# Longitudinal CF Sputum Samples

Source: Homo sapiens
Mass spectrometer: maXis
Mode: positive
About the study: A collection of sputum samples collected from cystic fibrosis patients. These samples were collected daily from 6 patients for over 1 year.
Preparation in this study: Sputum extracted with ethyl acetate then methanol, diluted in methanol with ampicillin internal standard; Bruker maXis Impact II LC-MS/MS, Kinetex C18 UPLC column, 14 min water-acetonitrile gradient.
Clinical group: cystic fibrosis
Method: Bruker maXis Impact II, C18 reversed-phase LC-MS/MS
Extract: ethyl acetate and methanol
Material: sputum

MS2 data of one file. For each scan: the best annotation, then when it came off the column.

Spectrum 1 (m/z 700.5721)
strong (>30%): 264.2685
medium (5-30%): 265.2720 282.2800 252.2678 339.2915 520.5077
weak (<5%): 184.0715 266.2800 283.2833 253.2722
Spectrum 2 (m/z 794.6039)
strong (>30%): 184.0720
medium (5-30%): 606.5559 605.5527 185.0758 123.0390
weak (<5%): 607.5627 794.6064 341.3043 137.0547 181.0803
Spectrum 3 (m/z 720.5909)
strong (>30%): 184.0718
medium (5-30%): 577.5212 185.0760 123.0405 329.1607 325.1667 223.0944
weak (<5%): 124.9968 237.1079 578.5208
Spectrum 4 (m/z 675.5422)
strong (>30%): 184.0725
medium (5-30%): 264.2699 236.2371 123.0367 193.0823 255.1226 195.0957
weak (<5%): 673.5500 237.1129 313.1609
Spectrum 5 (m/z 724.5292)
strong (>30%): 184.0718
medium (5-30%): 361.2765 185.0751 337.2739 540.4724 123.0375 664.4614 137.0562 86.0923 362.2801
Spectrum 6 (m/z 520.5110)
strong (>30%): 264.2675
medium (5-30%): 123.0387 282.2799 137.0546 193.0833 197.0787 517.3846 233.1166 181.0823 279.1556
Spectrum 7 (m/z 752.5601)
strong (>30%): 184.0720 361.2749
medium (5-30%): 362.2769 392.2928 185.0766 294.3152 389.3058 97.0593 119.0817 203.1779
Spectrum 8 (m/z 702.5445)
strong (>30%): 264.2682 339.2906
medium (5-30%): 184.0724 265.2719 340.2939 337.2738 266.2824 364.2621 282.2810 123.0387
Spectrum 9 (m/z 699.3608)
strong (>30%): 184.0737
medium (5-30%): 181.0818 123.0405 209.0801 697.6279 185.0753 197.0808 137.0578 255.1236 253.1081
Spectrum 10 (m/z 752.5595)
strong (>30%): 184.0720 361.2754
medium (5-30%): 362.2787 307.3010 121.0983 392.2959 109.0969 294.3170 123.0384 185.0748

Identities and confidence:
1 (700.5721): Level 3: HexCer 18:1;O2/16:0 | C40H77NO8 | [M+H]+. Retention 11.9 min.
Assigned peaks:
  252.2678 C17H34N+
  264.2685 C18H34N+
  520.5077 C34H66NO2+
2 (794.6039): Level 3: PC O-38:5 | C46H84NO7P | [M+H]+. Retention 11.8 min.
Assigned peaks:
  184.0720 C5H15NO4P+
  605.5527 C42H71NO+•
  794.6064 precursor
3 (720.5909): Lipid: PC O-32:0 (C40H82NO7P, [M+H]+). Sum composition; the individual chains are not resolved. Retention 9.9 min.
Assigned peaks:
  184.0718 C5H15NO4P+
  223.0944 C12H15O4+
4 (675.5422): sphingomyelin; SM 32:1;O2; C37H75N2O6P; [M+H]+. Sum composition; the individual chains are not resolved. Retention 11.2 min.
Assigned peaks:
  184.0725 C5H15NO4P+
  236.2371 C16H30N+
5 (724.5292): Ion formula C41H75NO7P+; adduct and structure open. Retention 11.2 min.
Assigned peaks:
  184.0718 C5H15NO4P+
6 (520.5110): ceramide; Cer 18:1;O2/16:0; C34H67NO3; [M+H-H2O]+. Retention 13.0 min.
Assigned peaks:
  264.2675 C18H34N+
7 (752.5601): Ion formula C43H79NO7P+; adduct and structure open. Class: Glycerophospholipids. Retention 11.0 min.
Assigned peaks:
  184.0720 C5H15NO4P+
  203.1779 C15H23+
  294.3152 C20H40N+
  361.2749 C26H35N+•
  389.3058 C28H39N+•
  392.2928 C27H38NO+
8 (702.5445): Ion formula C39H77NO7P+; adduct and structure open. Class: Glycerophospholipids. Retention 11.9 min.
Assigned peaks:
  184.0724 C5H15NO4P+
  264.2682 C18H34N+
  266.2824 C18H36N+
  339.2906 C24H37N+•
  364.2621 C25H34NO+
9 (699.3608): Formula C38H44F2N8O3 ([M+H]+), rings plus double bonds: 20. No structure assigned. Retention 14.0 min.
Assigned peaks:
  197.0808 C11H9N4+
  209.0801 C7H8FN7+•
10 (752.5595): Ion C43H79NO7P+, likely [M+H]+ of C43H78NO7P; structure open. Class: Glycerophospholipids. Retention 11.5 min.
Assigned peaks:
  184.0720 C5H15NO4P+
  361.2754 C26H35N+•
